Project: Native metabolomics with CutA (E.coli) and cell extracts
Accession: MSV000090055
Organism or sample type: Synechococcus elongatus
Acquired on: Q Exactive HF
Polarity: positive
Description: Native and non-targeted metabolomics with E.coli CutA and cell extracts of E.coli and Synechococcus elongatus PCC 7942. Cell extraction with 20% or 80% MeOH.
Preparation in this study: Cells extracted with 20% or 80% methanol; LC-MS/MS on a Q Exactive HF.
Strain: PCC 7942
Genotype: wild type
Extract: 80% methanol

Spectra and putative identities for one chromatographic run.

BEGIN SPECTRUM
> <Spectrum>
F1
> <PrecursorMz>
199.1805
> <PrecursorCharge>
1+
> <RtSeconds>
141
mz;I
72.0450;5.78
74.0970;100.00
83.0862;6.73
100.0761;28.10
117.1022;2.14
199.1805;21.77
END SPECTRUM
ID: Ion C11H23N2O+, likely [M+H]+ of C11H22N2O; structure open. Class: Organic carbonic acids and derivatives. Confidence 0.96.
Ranked candidates for C11H22N2O [M+H]+: 3-cyclohexyl-1,1-diethylurea, CCN(CC)C(=O)NC1CCCCC1 20%; other 80%

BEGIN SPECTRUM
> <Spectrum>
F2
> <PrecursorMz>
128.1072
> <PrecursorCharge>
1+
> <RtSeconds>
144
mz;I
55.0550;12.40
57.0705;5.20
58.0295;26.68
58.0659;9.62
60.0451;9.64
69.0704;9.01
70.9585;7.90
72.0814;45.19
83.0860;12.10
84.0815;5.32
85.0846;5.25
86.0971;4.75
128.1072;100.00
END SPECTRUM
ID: The ion is C7H14NO+. Confidence 0.97.

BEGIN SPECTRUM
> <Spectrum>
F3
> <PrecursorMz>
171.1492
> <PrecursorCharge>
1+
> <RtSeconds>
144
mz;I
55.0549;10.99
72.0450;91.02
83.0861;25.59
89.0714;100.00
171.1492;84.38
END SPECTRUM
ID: Ion C9H19N2O+, likely [M+H]+ of C9H18N2O; structure open. Confidence 0.91.
Ranked candidates for C9H18N2O [M+H]+: 3-Cyclohexyl-1,1-dimethylurea, CN(C)C(=O)NC1CCCCC1 28%; other 72%

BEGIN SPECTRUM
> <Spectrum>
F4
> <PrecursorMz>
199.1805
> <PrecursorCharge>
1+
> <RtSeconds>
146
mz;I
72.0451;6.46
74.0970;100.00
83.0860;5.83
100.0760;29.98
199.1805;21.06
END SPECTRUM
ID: Ion C11H23N2O+, likely [M+H]+ of C11H22N2O; structure open. Class: Organic carbonic acids and derivatives. Confidence 0.96.
Ranked candidates for C11H22N2O [M+H]+: 3-cyclohexyl-1,1-diethylurea, CCN(CC)C(=O)NC1CCCCC1 20%; other 80%

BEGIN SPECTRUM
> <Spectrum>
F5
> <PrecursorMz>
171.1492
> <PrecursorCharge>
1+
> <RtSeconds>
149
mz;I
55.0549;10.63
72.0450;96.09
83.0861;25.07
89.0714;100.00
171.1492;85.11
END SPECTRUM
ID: Ion C9H19N2O+, likely [M+H]+ of C9H18N2O; structure open. Confidence 0.91.
Ranked candidates for C9H18N2O [M+H]+: 3-Cyclohexyl-1,1-dimethylurea, CN(C)C(=O)NC1CCCCC1 28%; other 72%

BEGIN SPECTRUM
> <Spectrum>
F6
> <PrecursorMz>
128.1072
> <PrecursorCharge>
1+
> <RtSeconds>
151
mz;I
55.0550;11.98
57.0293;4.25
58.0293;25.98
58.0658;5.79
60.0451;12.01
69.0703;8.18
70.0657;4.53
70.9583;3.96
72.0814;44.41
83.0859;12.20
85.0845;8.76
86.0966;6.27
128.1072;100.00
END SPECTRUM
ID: The ion is C7H14NO+. Confidence 0.97.

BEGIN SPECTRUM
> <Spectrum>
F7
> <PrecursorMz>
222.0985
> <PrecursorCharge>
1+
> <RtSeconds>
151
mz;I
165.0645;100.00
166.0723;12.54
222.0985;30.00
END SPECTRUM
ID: Ion C9H12N5O2+, likely [M+H]+ of C9H11N5O2; structure open. Class: Pteridines and derivatives. Confidence 0.92.
Ranked candidates: Isosepiapterin, CCC(=O)C1=Nc2c([nH]c(N)nc2=O)NC1 as [M+H]+ 41%; Dihydrobiopterin, CC(O)C(O)C1=Nc2c([nH]c(N)nc2=O)NC1 as [M+H-H2O]+ 3%; other 56%

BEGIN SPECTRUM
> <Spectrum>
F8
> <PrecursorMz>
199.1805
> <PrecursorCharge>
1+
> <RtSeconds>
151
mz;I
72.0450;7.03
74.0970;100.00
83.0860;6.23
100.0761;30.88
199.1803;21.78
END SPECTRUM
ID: Ion C11H23N2O+, likely [M+H]+ of C11H22N2O; structure open. Class: Organic carbonic acids and derivatives. Confidence 0.96.
Ranked candidates for C11H22N2O [M+H]+: 3-cyclohexyl-1,1-diethylurea, CCN(CC)C(=O)NC1CCCCC1 20%; other 80%

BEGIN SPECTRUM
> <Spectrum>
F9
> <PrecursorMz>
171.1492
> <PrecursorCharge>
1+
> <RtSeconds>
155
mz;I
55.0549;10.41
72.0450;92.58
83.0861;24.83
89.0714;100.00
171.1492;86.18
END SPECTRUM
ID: Ion C9H19N2O+, likely [M+H]+ of C9H18N2O; structure open. Confidence 0.90.
Ranked candidates for C9H18N2O [M+H]+: 3-Cyclohexyl-1,1-dimethylurea, CN(C)C(=O)NC1CCCCC1 28%; other 72%

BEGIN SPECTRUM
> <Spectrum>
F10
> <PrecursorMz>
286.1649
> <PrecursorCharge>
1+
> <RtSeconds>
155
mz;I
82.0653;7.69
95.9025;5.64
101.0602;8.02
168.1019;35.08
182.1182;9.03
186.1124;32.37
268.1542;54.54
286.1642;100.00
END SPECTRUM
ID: Ion C14H24NO5+, likely [M+H]+ of C14H23NO5; structure open. Confidence 0.84.

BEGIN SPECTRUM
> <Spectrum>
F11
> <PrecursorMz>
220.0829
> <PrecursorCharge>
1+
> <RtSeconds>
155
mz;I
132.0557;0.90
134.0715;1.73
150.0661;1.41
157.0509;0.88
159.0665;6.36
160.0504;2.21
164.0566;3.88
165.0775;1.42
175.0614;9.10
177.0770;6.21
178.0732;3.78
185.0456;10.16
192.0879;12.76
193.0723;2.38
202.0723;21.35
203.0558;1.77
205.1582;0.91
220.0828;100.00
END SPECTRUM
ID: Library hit: CCC(=O)c1cnc2[nH]c(N)nc(=O)c2n1; C9H9N5O2; [M+H]+.

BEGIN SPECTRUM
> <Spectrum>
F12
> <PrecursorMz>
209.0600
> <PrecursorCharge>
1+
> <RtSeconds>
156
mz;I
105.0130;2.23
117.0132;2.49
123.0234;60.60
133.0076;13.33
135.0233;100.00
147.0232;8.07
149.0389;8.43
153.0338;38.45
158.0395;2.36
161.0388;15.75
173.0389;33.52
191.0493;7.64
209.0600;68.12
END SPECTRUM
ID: Level 4: C14H9O2+.

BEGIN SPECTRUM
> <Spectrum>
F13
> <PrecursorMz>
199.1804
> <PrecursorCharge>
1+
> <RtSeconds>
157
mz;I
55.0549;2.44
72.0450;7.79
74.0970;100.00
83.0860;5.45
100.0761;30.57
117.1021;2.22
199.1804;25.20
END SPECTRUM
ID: Ion C11H23N2O+, likely [M+H]+ of C11H22N2O; structure open. Class: Organic carbonic acids and derivatives. Confidence 0.96.
Ranked candidates for C11H22N2O [M+H]+: 3-cyclohexyl-1,1-diethylurea, CCN(CC)C(=O)NC1CCCCC1 20%; other 80%

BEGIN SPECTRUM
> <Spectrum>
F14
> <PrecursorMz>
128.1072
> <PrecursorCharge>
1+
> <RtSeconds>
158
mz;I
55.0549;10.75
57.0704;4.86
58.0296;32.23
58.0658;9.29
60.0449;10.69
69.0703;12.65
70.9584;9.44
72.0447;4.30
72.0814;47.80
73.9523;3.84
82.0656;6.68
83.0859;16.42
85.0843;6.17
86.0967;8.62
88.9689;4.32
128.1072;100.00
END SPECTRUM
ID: The ion is C7H14NO+. Confidence 0.97.

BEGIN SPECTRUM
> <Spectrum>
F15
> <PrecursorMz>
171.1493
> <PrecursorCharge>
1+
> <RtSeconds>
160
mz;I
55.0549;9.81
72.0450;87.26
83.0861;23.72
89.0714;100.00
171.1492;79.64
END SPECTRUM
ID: Ion C9H19N2O+, likely [M+H]+ of C9H18N2O; structure open. Confidence 0.91.
Ranked candidates for C9H18N2O [M+H]+: 3-Cyclohexyl-1,1-dimethylurea, CN(C)C(=O)NC1CCCCC1 28%; other 72%

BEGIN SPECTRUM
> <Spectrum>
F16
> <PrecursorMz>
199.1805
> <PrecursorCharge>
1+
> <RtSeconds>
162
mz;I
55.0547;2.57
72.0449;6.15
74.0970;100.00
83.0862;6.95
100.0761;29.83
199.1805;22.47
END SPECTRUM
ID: Ion C11H23N2O+, likely [M+H]+ of C11H22N2O; structure open. Class: Organic carbonic acids and derivatives. Confidence 0.96.
Ranked candidates for C11H22N2O [M+H]+: 3-cyclohexyl-1,1-diethylurea, CCN(CC)C(=O)NC1CCCCC1 20%; other 80%

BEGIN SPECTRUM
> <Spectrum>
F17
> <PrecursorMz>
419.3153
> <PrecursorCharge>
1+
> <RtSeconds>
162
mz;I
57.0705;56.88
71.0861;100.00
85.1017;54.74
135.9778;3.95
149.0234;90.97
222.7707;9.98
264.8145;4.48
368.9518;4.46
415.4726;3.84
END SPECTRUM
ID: Formula only (level 4): C26H42O4, [M+H]+.

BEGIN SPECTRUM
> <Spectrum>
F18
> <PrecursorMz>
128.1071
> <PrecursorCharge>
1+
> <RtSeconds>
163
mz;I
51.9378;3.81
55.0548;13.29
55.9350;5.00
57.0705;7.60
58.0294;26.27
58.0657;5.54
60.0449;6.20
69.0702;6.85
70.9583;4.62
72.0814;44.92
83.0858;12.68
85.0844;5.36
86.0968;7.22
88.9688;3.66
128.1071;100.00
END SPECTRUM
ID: The ion is C7H14NO+. Confidence 0.97.

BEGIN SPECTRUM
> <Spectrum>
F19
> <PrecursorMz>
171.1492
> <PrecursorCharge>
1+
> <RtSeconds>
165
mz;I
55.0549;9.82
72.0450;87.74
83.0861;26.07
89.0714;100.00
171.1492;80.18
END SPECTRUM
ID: Ion C9H19N2O+, likely [M+H]+ of C9H18N2O; structure open. Confidence 0.91.
Ranked candidates for C9H18N2O [M+H]+: 3-Cyclohexyl-1,1-dimethylurea, CN(C)C(=O)NC1CCCCC1 28%; other 72%

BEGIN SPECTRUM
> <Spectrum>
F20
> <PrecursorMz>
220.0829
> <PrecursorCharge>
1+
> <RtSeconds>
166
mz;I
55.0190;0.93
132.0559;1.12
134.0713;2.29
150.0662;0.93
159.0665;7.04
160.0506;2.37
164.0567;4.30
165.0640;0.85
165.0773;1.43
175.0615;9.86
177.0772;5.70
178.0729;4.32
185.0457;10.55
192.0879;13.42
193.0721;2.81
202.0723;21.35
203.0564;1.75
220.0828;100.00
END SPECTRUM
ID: C9H9N5O2, [M+H]+, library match (level 2). SMILES CCC(=O)c1cnc2[nH]c(N)nc(=O)c2n1

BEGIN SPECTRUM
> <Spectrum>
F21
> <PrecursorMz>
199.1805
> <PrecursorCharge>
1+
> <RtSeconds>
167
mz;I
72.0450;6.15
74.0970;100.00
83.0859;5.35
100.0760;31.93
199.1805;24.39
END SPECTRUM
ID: Ion C11H23N2O+, likely [M+H]+ of C11H22N2O; structure open. Class: Organic carbonic acids and derivatives. Confidence 0.96.
Ranked candidates for C11H22N2O [M+H]+: 3-cyclohexyl-1,1-diethylurea, CCN(CC)C(=O)NC1CCCCC1 20%; other 80%

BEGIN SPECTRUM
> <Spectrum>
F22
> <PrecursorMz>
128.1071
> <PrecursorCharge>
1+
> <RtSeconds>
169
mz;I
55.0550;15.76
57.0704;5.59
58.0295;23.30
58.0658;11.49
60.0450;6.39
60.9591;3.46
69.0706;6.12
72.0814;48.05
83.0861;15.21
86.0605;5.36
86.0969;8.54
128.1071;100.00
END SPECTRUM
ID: The ion is C7H14NO+. Confidence 0.97.

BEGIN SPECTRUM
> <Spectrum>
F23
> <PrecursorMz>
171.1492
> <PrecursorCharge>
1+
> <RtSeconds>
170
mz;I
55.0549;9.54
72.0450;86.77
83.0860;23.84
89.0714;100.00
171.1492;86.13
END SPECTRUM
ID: Ion C9H19N2O+, likely [M+H]+ of C9H18N2O; structure open. Confidence 0.91.
Ranked candidates for C9H18N2O [M+H]+: 3-Cyclohexyl-1,1-dimethylurea, CN(C)C(=O)NC1CCCCC1 28%; other 72%

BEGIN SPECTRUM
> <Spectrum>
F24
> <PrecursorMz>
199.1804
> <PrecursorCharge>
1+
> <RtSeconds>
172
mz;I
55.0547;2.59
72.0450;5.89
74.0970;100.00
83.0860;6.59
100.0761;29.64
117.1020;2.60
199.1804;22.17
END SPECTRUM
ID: Ion C11H23N2O+, likely [M+H]+ of C11H22N2O; structure open. Class: Organic carbonic acids and derivatives. Confidence 0.96.
Ranked candidates for C11H22N2O [M+H]+: 3-cyclohexyl-1,1-diethylurea, CCN(CC)C(=O)NC1CCCCC1 20%; other 80%

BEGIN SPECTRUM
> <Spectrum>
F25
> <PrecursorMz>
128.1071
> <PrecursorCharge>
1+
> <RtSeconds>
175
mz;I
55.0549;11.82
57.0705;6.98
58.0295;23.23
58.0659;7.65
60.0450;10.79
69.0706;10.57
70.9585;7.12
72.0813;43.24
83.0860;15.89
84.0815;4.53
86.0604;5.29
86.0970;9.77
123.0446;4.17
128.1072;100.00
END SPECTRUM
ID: The ion is C7H14NO+. Confidence 0.97.

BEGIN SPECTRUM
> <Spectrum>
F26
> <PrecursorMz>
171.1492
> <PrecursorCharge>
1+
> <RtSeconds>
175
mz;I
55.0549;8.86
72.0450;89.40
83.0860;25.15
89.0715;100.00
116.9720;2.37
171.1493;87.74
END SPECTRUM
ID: Ion C9H19N2O+, likely [M+H]+ of C9H18N2O; structure open. Confidence 0.91.
Ranked candidates for C9H18N2O [M+H]+: 3-Cyclohexyl-1,1-dimethylurea, CN(C)C(=O)NC1CCCCC1 28%; other 72%

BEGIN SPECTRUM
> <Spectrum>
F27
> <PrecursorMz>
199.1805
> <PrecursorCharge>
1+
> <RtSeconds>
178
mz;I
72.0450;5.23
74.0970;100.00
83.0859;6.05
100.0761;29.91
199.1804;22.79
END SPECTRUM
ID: Ion C11H23N2O+, likely [M+H]+ of C11H22N2O; structure open. Class: Organic carbonic acids and derivatives. Confidence 0.96.
Ranked candidates for C11H22N2O [M+H]+: 3-cyclohexyl-1,1-diethylurea, CCN(CC)C(=O)NC1CCCCC1 20%; other 80%

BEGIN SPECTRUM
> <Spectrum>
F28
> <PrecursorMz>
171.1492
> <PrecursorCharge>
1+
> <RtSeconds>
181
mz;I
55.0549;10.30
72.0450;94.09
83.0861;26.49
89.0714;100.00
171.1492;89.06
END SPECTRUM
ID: Ion C9H19N2O+, likely [M+H]+ of C9H18N2O; structure open. Confidence 0.90.
Ranked candidates for C9H18N2O [M+H]+: 3-Cyclohexyl-1,1-dimethylurea, CN(C)C(=O)NC1CCCCC1 28%; other 72%

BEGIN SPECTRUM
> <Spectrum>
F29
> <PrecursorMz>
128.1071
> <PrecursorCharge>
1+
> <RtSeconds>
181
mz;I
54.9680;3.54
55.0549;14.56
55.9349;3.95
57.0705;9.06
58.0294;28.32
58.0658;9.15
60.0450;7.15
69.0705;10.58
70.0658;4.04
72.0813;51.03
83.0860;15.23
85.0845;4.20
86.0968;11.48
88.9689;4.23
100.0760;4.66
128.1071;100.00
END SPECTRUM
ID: The ion is C7H14NO+. Confidence 0.97.
